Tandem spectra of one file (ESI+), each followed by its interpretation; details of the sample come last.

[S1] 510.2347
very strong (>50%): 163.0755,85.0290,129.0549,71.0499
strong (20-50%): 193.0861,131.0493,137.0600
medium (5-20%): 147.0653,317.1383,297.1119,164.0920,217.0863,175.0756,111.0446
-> Likely formula C25H32O10 ([M+NH4]+, ion C25H36NO10+). (p = 0.99). Observed at 316 s.
Annotated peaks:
- 317.1383: C18H21O5+
- 217.0863: C13H13O3+
- 193.0861: C11H13O3+
- 175.0756: C11H11O2+
- 164.0920: C6H14NO4+
- 163.0755: C10H11O2+
- 147.0653: C6H11O4+
- 137.0600: C8H9O2+
- 131.0493: C9H7O+
- 129.0549: C6H9O3+
- 111.0446: C6H7O2+
- 85.0290: C4H5O2+
- 71.0499: C4H7O+
Ranked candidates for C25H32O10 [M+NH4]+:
- Massonianoside B, COc1cc(C2Oc3c(O)cc(CCCO)cc3C2CO)ccc1OC1OC(C)C(O)C(O)C1O (16%)
- COc1cc(C2Oc3cc(CCCO)ccc3OC2COC2OC(C)C(O)C(O)C2O)ccc1O (5%)
- not listed (79%)

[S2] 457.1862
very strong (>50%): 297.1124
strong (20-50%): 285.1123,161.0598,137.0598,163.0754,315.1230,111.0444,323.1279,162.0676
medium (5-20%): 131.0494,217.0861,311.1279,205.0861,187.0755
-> Composition C25H29O8+; not identified further. (p = 0.93). Observed at 317 s.
Annotated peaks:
- 323.1279: C20H19O4+
- 315.1230: C18H19O5+
- 311.1279: C19H19O4+
- 297.1124: C18H17O4+
- 285.1123: C17H17O4+
- 217.0861: C13H13O3+
- 205.0861: C12H13O3+
- 187.0755: C12H11O2+
- 163.0754: C10H11O2+
- 162.0676: C10H10O2+•
- 161.0598: C10H9O2+
- 137.0598: C8H9O2+
- 131.0494: C9H7O+
- 111.0444: C6H7O2+

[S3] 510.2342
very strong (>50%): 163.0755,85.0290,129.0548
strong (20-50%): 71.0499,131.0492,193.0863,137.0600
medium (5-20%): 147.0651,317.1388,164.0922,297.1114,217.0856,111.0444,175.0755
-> Likely formula C25H32O10 ([M+NH4]+, ion C25H36NO10+). (p = 0.99). Observed at 318 s.
Annotated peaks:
- 317.1388: C18H21O5+
- 217.0856: C13H13O3+
- 193.0863: C11H13O3+
- 175.0755: C11H11O2+
- 164.0922: C6H14NO4+
- 163.0755: C10H11O2+
- 147.0651: C6H11O4+
- 137.0600: C8H9O2+
- 131.0492: C9H7O+
- 129.0548: C6H9O3+
- 111.0444: C6H7O2+
- 85.0290: C4H5O2+
- 71.0499: C4H7O+
Ranked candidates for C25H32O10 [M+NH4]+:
- Massonianoside B, COc1cc(C2Oc3c(O)cc(CCCO)cc3C2CO)ccc1OC1OC(C)C(O)C(O)C1O (16%)
- COc1cc(C2Oc3cc(CCCO)ccc3OC2COC2OC(C)C(O)C(O)C2O)ccc1O (5%)
- not listed (79%)

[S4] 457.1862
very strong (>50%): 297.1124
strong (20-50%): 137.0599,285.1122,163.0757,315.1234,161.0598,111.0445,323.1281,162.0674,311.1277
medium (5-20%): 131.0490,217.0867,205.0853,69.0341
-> Composition C25H29O8+; not identified further. (p = 0.93). Observed at 318 s.
Annotated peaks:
- 323.1281: C20H19O4+
- 315.1234: C18H19O5+
- 311.1277: C19H19O4+
- 297.1124: C18H17O4+
- 285.1122: C17H17O4+
- 217.0867: C13H13O3+
- 205.0853: C12H13O3+
- 163.0757: C10H11O2+
- 162.0674: C10H10O2+•
- 161.0598: C10H9O2+
- 137.0599: C8H9O2+
- 131.0490: C9H7O+
- 111.0445: C6H7O2+
- 69.0341: C4H5O+

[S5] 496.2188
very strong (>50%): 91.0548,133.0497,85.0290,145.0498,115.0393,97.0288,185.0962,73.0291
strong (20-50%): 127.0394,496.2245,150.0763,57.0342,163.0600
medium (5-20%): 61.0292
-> Composition C24H34NO10+; not identified further. (p = 0.95). Observed at 323 s.
Annotated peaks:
- 185.0962: C13H13O+
- 163.0600: C6H11O5+
- 150.0763: C5H12NO4+
- 145.0498: C6H9O4+
- 133.0497: C5H9O4+
- 127.0394: C6H7O3+
- 115.0393: C5H7O3+
- 97.0288: C5H5O2+
- 91.0548: C7H7+
- 85.0290: C4H5O2+
- 73.0291: C3H5O2+
- 61.0292: C2H5O2+
- 57.0342: C3H5O+

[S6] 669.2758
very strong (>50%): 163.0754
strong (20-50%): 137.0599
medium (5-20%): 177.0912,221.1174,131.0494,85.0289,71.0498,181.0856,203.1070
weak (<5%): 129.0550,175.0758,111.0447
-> Composition C32H45O15+; not identified further. (p = 0.98). Observed at 332 s.
Annotated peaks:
- 221.1174: C13H17O3+
- 203.1070: C13H15O2+
- 181.0856: C10H13O3+
- 177.0912: C11H13O2+
- 163.0754: C10H11O2+
- 137.0599: C8H9O2+
- 131.0494: C9H7O+
- 129.0550: C6H9O3+
- 85.0289: C4H5O2+
- 71.0498: C4H7O+

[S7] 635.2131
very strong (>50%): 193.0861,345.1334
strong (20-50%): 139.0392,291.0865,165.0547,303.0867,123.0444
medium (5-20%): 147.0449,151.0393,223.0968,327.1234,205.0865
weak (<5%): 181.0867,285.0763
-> Likely formula C34H34O12 ([M+H]+, ion C34H35O12+). Class: Flavonoids. (p = 0.99). Observed at 333 s.
Annotated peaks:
- 345.1334: C19H21O6+
- 327.1234: C19H19O5+
- 303.0867: C16H15O6+
- 291.0865: C15H15O6+
- 285.0763: C16H13O5+
- 223.0968: C12H15O4+
- 205.0865: C12H13O3+
- 193.0861: C11H13O3+
- 181.0867: C10H13O3+
- 165.0547: C9H9O3+
- 151.0393: C8H7O3+
- 147.0449: C9H7O2+
- 139.0392: C7H7O3+
- 123.0444: C7H7O2+

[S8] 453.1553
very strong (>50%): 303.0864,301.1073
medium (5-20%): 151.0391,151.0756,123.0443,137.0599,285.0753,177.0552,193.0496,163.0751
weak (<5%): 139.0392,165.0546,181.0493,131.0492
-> Likely formula C25H24O8 ([M+H]+, ion C25H25O8+). Class: Flavonoids. (p = 0.94). Observed at 337 s.
Annotated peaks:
- 303.0864: C16H15O6+
- 301.1073: C17H17O5+
- 285.0753: C16H13O5+
- 193.0496: C10H9O4+
- 177.0552: C10H9O3+
- 163.0751: C10H11O2+
- 151.0756: C9H11O2+
- 151.0391: C8H7O3+
- 137.0599: C8H9O2+
- 123.0443: C7H7O2+

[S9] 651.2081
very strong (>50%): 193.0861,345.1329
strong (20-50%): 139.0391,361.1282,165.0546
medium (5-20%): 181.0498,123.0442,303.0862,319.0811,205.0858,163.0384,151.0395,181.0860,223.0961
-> Likely formula C34H34O13 ([M+H]+, ion C34H35O13+). Class: Flavonoids. (p = 0.99). Observed at 340 s.
Annotated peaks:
- 361.1282: C19H21O7+
- 345.1329: C19H21O6+
- 319.0811: C16H15O7+
- 303.0862: C16H15O6+
- 223.0961: C12H15O4+
- 205.0858: C12H13O3+
- 193.0861: C11H13O3+
- 181.0860: C10H13O3+
- 181.0498: C9H9O4+
- 165.0546: C9H9O3+
- 163.0384: C9H7O3+
- 151.0395: C8H7O3+
- 139.0391: C7H7O3+
- 123.0442: C7H7O2+

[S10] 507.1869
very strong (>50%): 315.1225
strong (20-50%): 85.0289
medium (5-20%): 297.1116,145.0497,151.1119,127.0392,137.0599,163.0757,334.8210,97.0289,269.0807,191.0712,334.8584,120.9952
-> Composition C25H31O11+; not identified further. Class: 2-arylbenzofuran flavonoids. (p = 1.00). Observed at 341 s.
Annotated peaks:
- 315.1225: C18H19O5+
- 297.1116: C18H17O4+
- 269.0807: C16H13O4+
- 191.0712: C11H11O3+
- 163.0757: C10H11O2+
- 151.1119: C10H15O+
- 145.0497: C6H9O4+
- 137.0599: C8H9O2+
- 127.0392: C6H7O3+
- 97.0289: C5H5O2+
- 85.0289: C4H5O2+

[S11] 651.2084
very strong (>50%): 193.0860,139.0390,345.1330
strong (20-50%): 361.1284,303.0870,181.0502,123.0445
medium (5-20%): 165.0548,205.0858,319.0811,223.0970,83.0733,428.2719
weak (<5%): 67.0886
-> Likely formula C34H34O13 ([M+H]+, ion C34H35O13+). Class: Flavonoids. (p = 0.99). Observed at 342 s.
Annotated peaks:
- 361.1284: C19H21O7+
- 345.1330: C19H21O6+
- 319.0811: C16H15O7+
- 303.0870: C16H15O6+
- 223.0970: C12H15O4+
- 205.0858: C12H13O3+
- 193.0860: C11H13O3+
- 181.0502: C9H9O4+
- 165.0548: C9H9O3+
- 139.0390: C7H7O3+
- 123.0445: C7H7O2+

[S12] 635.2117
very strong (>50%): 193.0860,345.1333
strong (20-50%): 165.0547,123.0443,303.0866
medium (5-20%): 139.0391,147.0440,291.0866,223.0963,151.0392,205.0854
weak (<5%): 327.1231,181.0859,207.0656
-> Likely formula C34H34O12 ([M+H]+, ion C34H35O12+). (p = 0.99). Observed at 358 s.
Annotated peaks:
- 345.1333: C19H21O6+
- 327.1231: C19H19O5+
- 303.0866: C16H15O6+
- 291.0866: C15H15O6+
- 223.0963: C12H15O4+
- 205.0854: C12H13O3+
- 193.0860: C11H13O3+
- 165.0547: C9H9O3+
- 151.0392: C8H7O3+
- 147.0440: C9H7O2+
- 139.0391: C7H7O3+
- 123.0443: C7H7O2+

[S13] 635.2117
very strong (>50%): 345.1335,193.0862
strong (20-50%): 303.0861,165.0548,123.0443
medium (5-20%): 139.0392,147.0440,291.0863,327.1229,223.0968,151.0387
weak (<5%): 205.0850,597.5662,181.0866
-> Likely formula C34H34O12 ([M+H]+, ion C34H35O12+). (p = 0.99). Observed at 359 s.
Annotated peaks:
- 345.1335: C19H21O6+
- 327.1229: C19H19O5+
- 303.0861: C16H15O6+
- 291.0863: C15H15O6+
- 223.0968: C12H15O4+
- 193.0862: C11H13O3+
- 165.0548: C9H9O3+
- 151.0387: C8H7O3+
- 147.0440: C9H7O2+
- 139.0392: C7H7O3+
- 123.0443: C7H7O2+

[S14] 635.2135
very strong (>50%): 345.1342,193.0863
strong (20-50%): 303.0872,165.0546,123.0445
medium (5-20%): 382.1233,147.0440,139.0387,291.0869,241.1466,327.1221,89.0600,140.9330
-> Likely formula C34H34O12 ([M+H]+, ion C34H35O12+). Class: Flavonoids. (p = 0.97). Observed at 359 s.
Annotated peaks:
- 345.1342: C19H21O6+
- 327.1221: C19H19O5+
- 303.0872: C16H15O6+
- 291.0869: C15H15O6+
- 193.0863: C11H13O3+
- 165.0546: C9H9O3+
- 147.0440: C9H7O2+
- 139.0387: C7H7O3+
- 123.0445: C7H7O2+
- 89.0600: C4H9O2+

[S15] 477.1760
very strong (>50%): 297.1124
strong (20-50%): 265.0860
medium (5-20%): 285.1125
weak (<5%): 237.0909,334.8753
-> Composition C24H29O10+; not identified further. (p = 0.96). Observed at 364 s.
Annotated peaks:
- 297.1124: C18H17O4+
- 285.1125: C17H17O4+
- 265.0860: C17H13O3+

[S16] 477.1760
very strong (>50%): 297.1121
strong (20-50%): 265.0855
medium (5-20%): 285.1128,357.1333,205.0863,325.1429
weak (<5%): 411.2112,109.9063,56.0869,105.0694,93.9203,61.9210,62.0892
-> Composition C24H29O10+; not identified further. (p = 0.96). Observed at 365 s.
Annotated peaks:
- 357.1333: C20H21O6+
- 325.1429: C20H21O4+
- 297.1121: C18H17O4+
- 285.1128: C17H17O4+
- 265.0855: C17H13O3+
- 205.0863: C12H13O3+
- 105.0694: C8H9+

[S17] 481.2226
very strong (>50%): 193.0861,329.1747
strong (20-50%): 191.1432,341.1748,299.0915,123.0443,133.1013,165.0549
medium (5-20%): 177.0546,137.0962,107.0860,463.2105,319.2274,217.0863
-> Composition C28H33O7+; not identified further. (p = 0.94). Observed at 367 s.
Annotated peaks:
- 463.2105: C28H31O6+ loss of H2O
- 341.1748: C21H25O4+
- 329.1747: C20H25O4+
- 299.0915: C17H15O5+
- 217.0863: C13H13O3+
- 193.0861: C11H13O3+
- 191.1432: C13H19O+
- 177.0546: C10H9O3+
- 165.0549: C9H9O3+
- 137.0962: C9H13O+
- 133.1013: C10H13+
- 123.0443: C7H7O2+
- 107.0860: C8H11+

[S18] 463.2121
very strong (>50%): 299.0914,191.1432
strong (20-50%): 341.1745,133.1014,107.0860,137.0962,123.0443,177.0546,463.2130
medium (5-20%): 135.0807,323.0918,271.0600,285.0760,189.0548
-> Composition C28H31O6+; not identified further. This ion alone may not settle the call. (p = 0.91). Observed at 367 s.
Annotated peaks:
- 463.2130: precursor
- 341.1745: C21H25O4+
- 323.0918: C19H15O5+
- 299.0914: C17H15O5+
- 285.0760: C16H13O5+
- 271.0600: C15H11O5+
- 191.1432: C13H19O+
- 189.0548: C11H9O3+
- 177.0546: C10H9O3+
- 137.0962: C9H13O+
- 135.0807: C9H11O+
- 133.1014: C10H13+
- 123.0443: C7H7O2+
- 107.0860: C8H11+

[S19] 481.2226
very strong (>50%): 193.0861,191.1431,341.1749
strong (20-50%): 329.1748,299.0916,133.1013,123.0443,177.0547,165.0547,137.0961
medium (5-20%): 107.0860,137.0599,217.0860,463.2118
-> Composition C28H33O7+; not identified further. (p = 0.94). Observed at 368 s.
Annotated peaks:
- 463.2118: C28H31O6+ loss of H2O
- 341.1749: C21H25O4+
- 329.1748: C20H25O4+
- 299.0916: C17H15O5+
- 217.0860: C13H13O3+
- 193.0861: C11H13O3+
- 191.1431: C13H19O+
- 177.0547: C10H9O3+
- 165.0547: C9H9O3+
- 137.0961: C9H13O+
- 137.0599: C8H9O2+
- 133.1013: C10H13+
- 123.0443: C7H7O2+
- 107.0860: C8H11+

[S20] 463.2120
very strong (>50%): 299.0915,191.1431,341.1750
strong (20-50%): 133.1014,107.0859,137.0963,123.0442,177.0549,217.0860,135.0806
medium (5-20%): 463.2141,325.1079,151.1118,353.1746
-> Composition C28H31O6+; not identified further. This ion alone may not settle the call. (p = 0.91). Observed at 368 s.
Annotated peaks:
- 463.2141: precursor
- 353.1746: C22H25O4+
- 341.1750: C21H25O4+
- 325.1079: C19H17O5+
- 299.0915: C17H15O5+
- 217.0860: C13H13O3+
- 191.1431: C13H19O+
- 177.0549: C10H9O3+
- 151.1118: C10H15O+
- 137.0963: C9H13O+
- 135.0806: C9H11O+
- 133.1014: C10H13+
- 123.0442: C7H7O2+
- 107.0859: C8H11+

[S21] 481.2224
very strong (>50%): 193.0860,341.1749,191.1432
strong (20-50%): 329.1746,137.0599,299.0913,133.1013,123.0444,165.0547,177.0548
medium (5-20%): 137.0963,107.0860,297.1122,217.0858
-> Composition C28H33O7+; not identified further. (p = 0.94). Observed at 368 s.
Annotated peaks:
- 341.1749: C21H25O4+
- 329.1746: C20H25O4+
- 299.0913: C17H15O5+
- 297.1122: C18H17O4+
- 217.0858: C13H13O3+
- 193.0860: C11H13O3+
- 191.1432: C13H19O+
- 177.0548: C10H9O3+
- 165.0547: C9H9O3+
- 137.0963: C9H13O+
- 137.0599: C8H9O2+
- 133.1013: C10H13+
- 123.0444: C7H7O2+
- 107.0860: C8H11+

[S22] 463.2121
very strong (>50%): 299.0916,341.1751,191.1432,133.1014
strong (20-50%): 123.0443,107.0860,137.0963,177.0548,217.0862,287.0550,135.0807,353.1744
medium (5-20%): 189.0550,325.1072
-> Composition C28H31O6+; not identified further. This ion alone may not settle the call. (p = 0.91). Observed at 368 s.
Annotated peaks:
- 353.1744: C22H25O4+
- 341.1751: C21H25O4+
- 325.1072: C19H17O5+
- 299.0916: C17H15O5+
- 287.0550: C15H11O6+
- 217.0862: C13H13O3+
- 191.1432: C13H19O+
- 189.0550: C11H9O3+
- 177.0548: C10H9O3+
- 137.0963: C9H13O+
- 135.0807: C9H11O+
- 133.1014: C10H13+
- 123.0443: C7H7O2+
- 107.0860: C8H11+

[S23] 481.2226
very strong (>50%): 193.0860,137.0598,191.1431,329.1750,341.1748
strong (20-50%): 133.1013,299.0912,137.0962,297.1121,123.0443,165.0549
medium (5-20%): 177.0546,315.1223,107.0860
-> Composition C28H33O7+; not identified further. (p = 0.94). Observed at 369 s.
Annotated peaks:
- 341.1748: C21H25O4+
- 329.1750: C20H25O4+
- 315.1223: C18H19O5+
- 299.0912: C17H15O5+
- 297.1121: C18H17O4+
- 193.0860: C11H13O3+
- 191.1431: C13H19O+
- 177.0546: C10H9O3+
- 165.0549: C9H9O3+
- 137.0962: C9H13O+
- 137.0598: C8H9O2+
- 133.1013: C10H13+
- 123.0443: C7H7O2+
- 107.0860: C8H11+

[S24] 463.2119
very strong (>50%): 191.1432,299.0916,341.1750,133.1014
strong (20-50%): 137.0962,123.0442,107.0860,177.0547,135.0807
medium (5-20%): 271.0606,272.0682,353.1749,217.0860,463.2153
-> The ion is best explained as C28H31O6+. Observed at 369 s.
Annotated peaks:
- 463.2153: precursor
- 353.1749: C22H25O4+
- 341.1750: C21H25O4+
- 299.0916: C17H15O5+
- 272.0682: C15H12O5+•
- 271.0606: C15H11O5+
- 217.0860: C13H13O3+
- 191.1432: C13H19O+
- 177.0547: C10H9O3+
- 137.0962: C9H13O+
- 135.0807: C9H11O+
- 133.1014: C10H13+
- 123.0442: C7H7O2+
- 107.0860: C8H11+

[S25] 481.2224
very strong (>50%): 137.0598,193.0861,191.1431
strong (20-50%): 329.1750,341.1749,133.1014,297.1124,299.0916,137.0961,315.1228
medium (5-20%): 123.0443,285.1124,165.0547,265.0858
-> Composition C28H33O7+; not identified further. (p = 0.94). Observed at 370 s.
Annotated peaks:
- 341.1749: C21H25O4+
- 329.1750: C20H25O4+
- 315.1228: C18H19O5+
- 299.0916: C17H15O5+
- 297.1124: C18H17O4+
- 285.1124: C17H17O4+
- 265.0858: C17H13O3+
- 193.0861: C11H13O3+
- 191.1431: C13H19O+
- 165.0547: C9H9O3+
- 137.0961: C9H13O+
- 137.0598: C8H9O2+
- 133.1014: C10H13+
- 123.0443: C7H7O2+

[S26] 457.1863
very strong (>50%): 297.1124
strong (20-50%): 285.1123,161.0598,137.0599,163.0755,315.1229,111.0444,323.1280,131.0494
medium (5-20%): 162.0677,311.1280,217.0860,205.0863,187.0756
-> Composition C25H29O8+; not identified further. (p = 0.93). Observed at 377 s.
Annotated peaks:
- 323.1280: C20H19O4+
- 315.1229: C18H19O5+
- 311.1280: C19H19O4+
- 297.1124: C18H17O4+
- 285.1123: C17H17O4+
- 217.0860: C13H13O3+
- 205.0863: C12H13O3+
- 187.0756: C12H11O2+
- 163.0755: C10H11O2+
- 162.0677: C10H10O2+•
- 161.0598: C10H9O2+
- 137.0599: C8H9O2+
- 131.0494: C9H7O+
- 111.0444: C6H7O2+

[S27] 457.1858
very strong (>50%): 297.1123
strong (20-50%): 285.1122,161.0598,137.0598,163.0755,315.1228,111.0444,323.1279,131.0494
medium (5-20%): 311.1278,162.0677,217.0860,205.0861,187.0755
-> Composition C25H29O8+; not identified further. (p = 0.93). Observed at 378 s.
Annotated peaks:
- 323.1279: C20H19O4+
- 315.1228: C18H19O5+
- 311.1278: C19H19O4+
- 297.1123: C18H17O4+
- 285.1122: C17H17O4+
- 217.0860: C13H13O3+
- 205.0861: C12H13O3+
- 187.0755: C12H11O2+
- 163.0755: C10H11O2+
- 162.0677: C10H10O2+•
- 161.0598: C10H9O2+
- 137.0598: C8H9O2+
- 131.0494: C9H7O+
- 111.0444: C6H7O2+

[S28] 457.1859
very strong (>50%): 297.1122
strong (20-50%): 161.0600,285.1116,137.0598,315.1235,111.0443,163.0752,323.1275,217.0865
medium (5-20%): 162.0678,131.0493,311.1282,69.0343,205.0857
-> Composition C25H29O8+; not identified further. (p = 0.93). Observed at 380 s.
Annotated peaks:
- 323.1275: C20H19O4+
- 315.1235: C18H19O5+
- 311.1282: C19H19O4+
- 297.1122: C18H17O4+
- 285.1116: C17H17O4+
- 217.0865: C13H13O3+
- 205.0857: C12H13O3+
- 163.0752: C10H11O2+
- 162.0678: C10H10O2+•
- 161.0600: C10H9O2+
- 137.0598: C8H9O2+
- 131.0493: C9H7O+
- 111.0443: C6H7O2+
- 69.0343: C4H5O+

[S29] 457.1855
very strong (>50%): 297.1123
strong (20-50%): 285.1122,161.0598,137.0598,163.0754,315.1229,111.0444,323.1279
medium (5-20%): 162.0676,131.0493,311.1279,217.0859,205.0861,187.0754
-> Composition C25H29O8+; not identified further. (p = 0.93). Observed at 384 s.
Annotated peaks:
- 323.1279: C20H19O4+
- 315.1229: C18H19O5+
- 311.1279: C19H19O4+
- 297.1123: C18H17O4+
- 285.1122: C17H17O4+
- 217.0859: C13H13O3+
- 205.0861: C12H13O3+
- 187.0754: C12H11O2+
- 163.0754: C10H11O2+
- 162.0676: C10H10O2+•
- 161.0598: C10H9O2+
- 137.0598: C8H9O2+
- 131.0493: C9H7O+
- 111.0444: C6H7O2+

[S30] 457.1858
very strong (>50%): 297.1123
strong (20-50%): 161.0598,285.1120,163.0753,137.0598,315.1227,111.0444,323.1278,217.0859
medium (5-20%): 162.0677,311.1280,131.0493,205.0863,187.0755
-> Composition C25H29O8+; not identified further. (p = 0.93). Observed at 385 s.
Annotated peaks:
- 323.1278: C20H19O4+
- 315.1227: C18H19O5+
- 311.1280: C19H19O4+
- 297.1123: C18H17O4+
- 285.1120: C17H17O4+
- 217.0859: C13H13O3+
- 205.0863: C12H13O3+
- 187.0755: C12H11O2+
- 163.0753: C10H11O2+
- 162.0677: C10H10O2+•
- 161.0598: C10H9O2+
- 137.0598: C8H9O2+
- 131.0493: C9H7O+
- 111.0444: C6H7O2+

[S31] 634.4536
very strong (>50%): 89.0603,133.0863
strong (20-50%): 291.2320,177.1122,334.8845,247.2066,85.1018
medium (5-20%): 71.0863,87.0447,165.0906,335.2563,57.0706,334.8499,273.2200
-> C33H60O10, [M+NH4]+: Nonoxynol-9 or an isomer (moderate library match). CCCCCCCCCc1ccc(OCCOCCOCCOCCOCCOCCOCCOCCOCCO)cc1. Observed at 397 s.
Annotated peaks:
- 291.2320: C19H31O2+
- 247.2066: C17H27O+
- 177.1122: C8H17O4+
- 165.0906: C10H13O2+
- 133.0863: C6H13O3+
- 89.0603: C4H9O2+
- 87.0447: C4H7O2+
- 85.1018: C6H13+
- 71.0863: C5H11+
- 57.0706: C4H9+

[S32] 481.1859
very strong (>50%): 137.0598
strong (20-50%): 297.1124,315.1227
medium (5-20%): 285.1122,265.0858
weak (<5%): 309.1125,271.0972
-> Ion formula probably C27H29O8+. (p = 0.86). Observed at 454 s.
Annotated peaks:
- 315.1227: C18H19O5+
- 297.1124: C18H17O4+
- 285.1122: C17H17O4+
- 265.0858: C17H13O3+
- 137.0598: C8H9O2+

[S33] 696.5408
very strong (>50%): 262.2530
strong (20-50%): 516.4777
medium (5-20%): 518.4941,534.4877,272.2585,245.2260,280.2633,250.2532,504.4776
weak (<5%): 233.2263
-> Likely formula C40H73NO8 ([M+H]+, ion C40H74NO8+). Class: Sphingolipids. (p = 0.96). Observed at 455 s.
Annotated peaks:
- 534.4877: C34H64NO3+
- 518.4941: C34H64NO2+
- 516.4777: C34H62NO2+
- 504.4776: C33H62NO2+
- 280.2633: C18H34NO+
- 272.2585: C16H34NO2+
- 262.2530: C18H32N+
- 250.2532: C17H32N+
- 245.2260: C18H29+
- 233.2263: C17H29+

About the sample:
Sample origin: Pinus banksiana
MS platform: Orbitrap Fusion
Sample metadata: setting: botanical garden, adult live plants; material: leaf
Title: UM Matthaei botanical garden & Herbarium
